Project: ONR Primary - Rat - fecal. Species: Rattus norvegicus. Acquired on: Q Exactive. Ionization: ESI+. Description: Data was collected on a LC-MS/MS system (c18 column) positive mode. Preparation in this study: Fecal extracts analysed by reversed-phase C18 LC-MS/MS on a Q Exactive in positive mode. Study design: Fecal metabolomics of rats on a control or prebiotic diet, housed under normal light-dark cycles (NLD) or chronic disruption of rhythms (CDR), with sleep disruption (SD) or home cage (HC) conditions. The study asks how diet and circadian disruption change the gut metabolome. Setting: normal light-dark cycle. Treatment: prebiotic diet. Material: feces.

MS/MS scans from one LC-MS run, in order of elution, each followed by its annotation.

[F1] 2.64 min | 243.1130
>50%: m/z 187.123 [C12H15N2+ loss of C2O2], 215.118 [C13H15N2O+ loss of CO]
20-50%: m/z 160.112 [C11H14N+ loss of C3HNO2]
5-20%: m/z 91.054 [C7H7+ loss of C7H8N2O2], 170.097 [C12H12N+ loss of C2H3NO2], 188.127, 243.113 [C14H15N2O2+ precursor]
<5%: m/z 114.056, 197.108, 216.122
-> Ion formula C14H15N2O2+; adduct and structure open.

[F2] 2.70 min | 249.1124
>50%: m/z 249.113 [C14H17O4+ precursor]
20-50%: m/z 84.960, 187.076 [C12H11O2+ loss of C2H6O2]
5-20%: m/z 91.913, 131.086 [C10H11+ loss of C4H6O4], 157.064 [C11H9O+ loss of C3H8O3], 159.081 [C11H11O+ loss of C3H6O3], 183.213, 185.096 [C13H13O+ loss of CH2O2 + H2O], 189.092 [C12H13O2+ loss of C2H4O2], 190.135, 191.118, 192.910, 204.079 [C12H12O3+•], 231.055, 231.102 [C14H15O3+ loss of H2O]
<5%: m/z 60.006, 69.063
-> Ion formula C14H17O4+; adduct and structure open.

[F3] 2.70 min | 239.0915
>50%: m/z 193.086 [C11H13O3+ loss of CH2O2]
20-50%: m/z 135.081 [C9H11O+ loss of C3H4O4], 239.091 [C12H15O5+ precursor]
5-20%: m/z 137.060 [C8H9O2+ loss of C4H6O3], 147.081 [C10H11O+ loss of C2H4O4], 149.097 [C10H13O+ loss of C2H2O4], 151.076 [C9H11O2+ loss of C3H4O3], 194.090, 197.080
<5%: m/z 116.065, 119.085, 154.944, 179.071
-> Ion C12H15O5+, likely [M+H]+ of C12H14O5; structure open.

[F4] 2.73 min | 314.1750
>50%: m/z 314.175 [C19H24NO3+ precursor]
20-50%: m/z 107.049 [C7H7O+]
5-20%: m/z 58.066 [C3H8N+], 269.118 [C17H17O3+ loss of C2H7N]
<5%: m/z 86.096 [C5H12N+], 91.912, 97.883, 139.819, 143.050 [C10H7O+ loss of C9H17NO2], 145.066 [C10H9O+ loss of C9H15NO2]
-> Ion formula C19H24NO3+; adduct and structure open.

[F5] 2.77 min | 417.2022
>50%: m/z 72.081 [C4H10N+], 236.128 [C13H18NO3+ loss of C9H11NO3], 253.155 [C13H21N2O3+ loss of C9H8O3]
20-50%: m/z 123.044 [C7H7O2+], 165.055 [C9H9O3+], 417.202 [C22H29N2O6+ precursor]
5-20%: m/z 86.097 [C5H12N+], 237.132
<5%: m/z 60.978, 70.066 [C4H8N+], 135.992, 168.183, 214.960, 268.000, 298.263
-> Ion C22H29N2O6+, likely [M+H]+ of C22H28N2O6; structure open.
Structure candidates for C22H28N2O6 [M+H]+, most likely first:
  O=C(CCc1ccc(O)c(O)c1)NCCCCNC(=O)CCc1ccc(O)c(O)c1 (in silico): 20%
  O=C(CCc1ccc(O)cc1O)NCCCCNC(=O)CCc1ccc(O)cc1O: 4%
  not listed: 76%

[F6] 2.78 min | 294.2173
>50%: m/z 72.081 [C4H10N+], 206.118 [C12H16NO2+ loss of C4H12N2]
20-50%: m/z 277.191 [C16H25N2O2+ loss of NH3], 294.218 [C16H28N3O2+ precursor]
5-20%: m/z 107.049, 207.122, 223.145 [C12H19N2O2+ loss of C4H9N]
<5%: m/z 149.060 [C9H9O2+ loss of C7H19N3], 278.194
-> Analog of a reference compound (NCCCCNCCCNC(=O)C=Cc1ccccc1); mass difference +18.0106, +H2O. That gives C16H28N3O2+. Most simply water added: a hydrated form, or a less dehydrated ion of the same compound, position undetermined. The link is tentative.

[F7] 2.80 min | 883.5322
>50%: m/z 206.118 [C12H16NO2+], 442.271 [C25H36N3O4+]
20-50%: m/z 72.081 [C4H10N+]
5-20%: m/z 205.134 [C12H17N2O+], 277.192 [C16H25N2O2+], 425.243 [C25H33N2O4+], 443.275
<5%: m/z 103.107, 128.893, 220.134 [C13H18NO2+], 238.020, 253.948, 324.031, 395.099 [C19H15N4O6+], 491.374
-> Ion formula C50H71N6O8+; adduct and structure open.

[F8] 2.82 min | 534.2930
>50%: m/z 70.066 [C4H8N+], 213.124 [C10H17N2O3+]
20-50%: m/z 86.097 [C5H12N+]
5-20%: m/z 72.081 [C4H10N+], 116.070 [C5H10NO2+], 201.123 [C9H17N2O3+], 271.981
<5%: m/z 59.992, 132.930, 355.197 [C16H27N4O5+ loss of C10H13NO2]
-> Ion C26H40N5O7+, likely [M+H]+ of C26H39N5O7; structure open.

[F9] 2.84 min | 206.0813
>50%: m/z 118.065 [C8H8N+ loss of C3H4O3], 160.076 [C10H10NO+ loss of CH2O2], 188.071 [C11H10NO2+ loss of H2O], 206.081 [C11H12NO3+ precursor]
20-50%: m/z 130.065 [C9H8N+ indolylmethyl (quinolinium)], 146.060 [C9H8NO+ loss of C2H4O2], 165.102, 170.060 [C11H8NO+ loss of 2 H2O]
5-20%: m/z 132.081 [C9H10N+ loss of C2H2O3], 144.081 [C10H10N+ loss of CH2O3], 161.080, 178.050, 189.074
<5%: m/z 116.053, 131.073
-> [M+H]+, C11H11NO3, O=C(O)C(O)Cc1c[nH]c2ccccc12, Indolelactic acid [level 2]

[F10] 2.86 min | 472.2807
>50%: m/z 72.081 [C4H10N+], 206.118 [C12H16NO2+], 236.128 [C13H18NO3+], 472.281 [C26H38N3O5+ precursor]
20-50%: m/z 205.134 [C12H17N2O+]
5-20%: m/z 107.049 [C7H7O+], 112.113 [C7H14N+], 137.060 [C8H9O2+], 179.071 [C10H11O3+], 207.122, 235.145 [C13H19N2O2+], 250.144 [C14H20NO3+], 276.207 [C16H26N3O+ loss of C10H12O4], 277.190 [C16H25N2O2+ loss of C10H13NO3], 294.218 [C16H28N3O2+ loss of C10H10O3], 306.217 [C17H28N3O2+ loss of C9H10O3], 307.202 [C17H27N2O3+ loss of C9H11NO2], 455.253 [C26H35N2O5+ loss of NH3]
<5%: m/z 86.097, 149.060, 220.134 [C13H18NO2+], 237.132
-> Ion C26H38N3O5+, likely [M+H]+ of C26H37N3O5; structure open.
Structure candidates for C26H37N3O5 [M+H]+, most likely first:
  COc1cc(CCC(=O)NCCCN(CCCCN)C(=O)CCc2ccc(O)cc2)ccc1O (in silico): 12%
  COc1cc(CCC(=O)N(CCCCN)CCCNC(=O)CCc2ccc(O)cc2)ccc1O (in silico): 5%
  not listed: 83%

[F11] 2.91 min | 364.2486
>50%: m/z 91.054 [C7H7+], 364.249 [C21H34NO4+ precursor]
20-50%: m/z 272.186 [C14H26NO4+ loss of C7H8]
5-20%: m/z 58.066 [C3H8N+], 123.044 [C7H7O2+], 194.081 [C10H12NO3+ loss of C11H22O]
<5%: m/z 152.071 [C8H10NO2+], 273.191, 289.090, 317.294, 346.147
-> Ion formula C21H34NO4+; adduct and structure open.

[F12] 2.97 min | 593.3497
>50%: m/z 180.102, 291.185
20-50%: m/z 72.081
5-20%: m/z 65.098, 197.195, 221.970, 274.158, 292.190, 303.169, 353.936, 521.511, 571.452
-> No annotation.

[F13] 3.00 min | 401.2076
>50%: m/z 72.081 [C4H10N+], 220.134 [C13H18NO2+ loss of C9H11NO3], 236.128 [C13H18NO3+ loss of C9H11NO2], 237.160 [C13H21N2O2+ loss of C9H8O3], 253.155 [C13H21N2O3+ loss of C9H8O2], 401.208 [C22H29N2O5+ precursor]
20-50%: m/z 107.049 [C7H7O+], 123.044 [C7H7O2+]
5-20%: m/z 149.060 [C9H9O2+], 165.055 [C9H9O3+], 219.149 [C13H19N2O+ loss of C9H10O4], 221.137, 235.145 [C13H19N2O2+ loss of C9H10O3], 237.132, 238.163, 254.158
<5%: m/z 70.066, 178.087
-> Ion C22H29N2O5+, likely [M+H]+ of C22H28N2O5; structure open.
Structure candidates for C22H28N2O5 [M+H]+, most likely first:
  O=C(CCc1ccc(O)cc1)NCCCCNC(=O)CCc1ccc(O)c(O)c1 (in silico): 21%
  not listed: 79%

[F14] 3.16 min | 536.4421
>50%: m/z 72.081 [C4H10N+], 448.342 [C27H46NO4+ loss of C4H12N2], 536.443 [C31H58N3O4+ precursor]
20-50%: m/z 519.418 [C31H55N2O4+ loss of NH3]
5-20%: m/z 86.097 [C5H12N+], 157.999, 181.832, 276.098, 452.469, 465.372
-> Ion formula C31H58N3O4+; adduct and structure open.

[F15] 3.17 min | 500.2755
>50%: m/z 206.118 [C12H16NO2+], 222.113 [C12H16NO3+], 318.218 [C18H28N3O2+ loss of C9H10O4], 334.214 [C18H28N3O3+ loss of C9H10O3]
20-50%: m/z 114.091 [C6H12NO+], 336.228 [C18H30N3O3+ loss of C9H8O3], 352.224 [C18H30N3O4+ loss of C9H8O2]
5-20%: m/z 86.097 [C5H12N+], 107.050 [C7H7O+], 123.044 [C7H7O2+], 221.129 [C12H17N2O2+], 277.192 [C16H25N2O2+], 293.184, 335.221, 500.276 [C27H38N3O6+ precursor]
<5%: m/z 63.060, 65.013, 339.353
-> Ion C27H38N3O6+, likely [M+H]+ of C27H37N3O6; structure open. Class: Phenols.
Structure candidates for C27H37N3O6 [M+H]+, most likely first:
  CC(=O)NCCCCN(CCCNC(=O)CCc1ccc(O)cc1)C(=O)CCc1ccc(O)c(O)c1 (in silico): 8%
  CC(=O)NCCCCN(CCCNC(=O)CCc1ccc(O)c(O)c1)C(=O)CCc1ccc(O)cc1 (in silico): 6%
  not listed: 86%

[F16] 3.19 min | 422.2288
>50%: m/z 166.086 [C9H12NO2+], 168.102 [C9H14NO2+], 180.102 [C10H14NO2+], 220.097 [C12H14NO3+], 280.117 [C14H18NO5+ loss of C7H14N2O]
20-50%: m/z 164.107 [C10H14NO+], 208.098 [C11H14NO3+], 224.129 [C12H18NO3+ loss of C9H14N2O3], 262.108 [C14H16NO4+ loss of C7H16N2O2], 293.186 [C16H25N2O3+ loss of C5H7NO3], 296.133, 349.212 [C19H29N2O4+ loss of C2H3NO2], 387.192 [C21H27N2O5+ loss of H2O + NH3], 405.202 [C21H29N2O6+ loss of NH3], 422.228 [C21H32N3O6+ precursor]
5-20%: m/z 50.055, 83.086 [C6H11+], 108.081 [C7H10N+], 126.092 [C7H12NO+], 128.905, 202.087 [C12H12NO2+], 207.084, 278.103 [C14H16NO5+ loss of C7H16N2O], 289.191 [C17H25N2O2+ loss of C4H7NO4], 297.142, 327.170 [C19H23N2O3+ loss of C2H9NO3], 333.177, 359.199, 376.223 [C20H30N3O4+ loss of CH2O2]
-> Ion C21H32N3O6+, likely [M+H]+ of C21H31N3O6; structure open. Class: Carboxylic acids and derivatives.

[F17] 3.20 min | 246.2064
>50%: m/z 210.186 [C13H24NO+ loss of 2 H2O], 228.197 [C13H26NO2+ loss of H2O]
20-50%: m/z 246.208 [C13H28NO3+ precursor]
5-20%: m/z 59.014 [C2H3O2+ loss of C11H25NO], 81.071 [C6H9+ loss of C7H19NO3], 95.086 [C7H11+ loss of C6H17NO3], 124.087, 131.086 [C10H11+ loss of C3H17NO3], 175.149 [C13H19+ loss of H9NO3], 181.836
-> Ion C13H28NO3+, likely [M+H]+ of C13H27NO3; structure open.

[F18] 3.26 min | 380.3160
>50%: m/z 380.316 [C23H42NO3+ precursor]
20-50%: m/z 91.054 [C7H7+]
5-20%: m/z 58.066 [C3H8N+], 180.102 [C10H14NO2+], 288.253 [C16H34NO3+ loss of C7H8], 303.171
<5%: m/z 75.887, 92.057, 109.101 [C8H13+], 124.076 [C7H10NO+], 190.937, 254.248 [C16H32NO+ loss of C7H10O2], 255.153, 270.243 [C16H32NO2+ loss of C7H10O], 272.259 [C16H34NO2+ loss of C7H8O], 299.200
-> Ion formula probably C23H42NO3+.
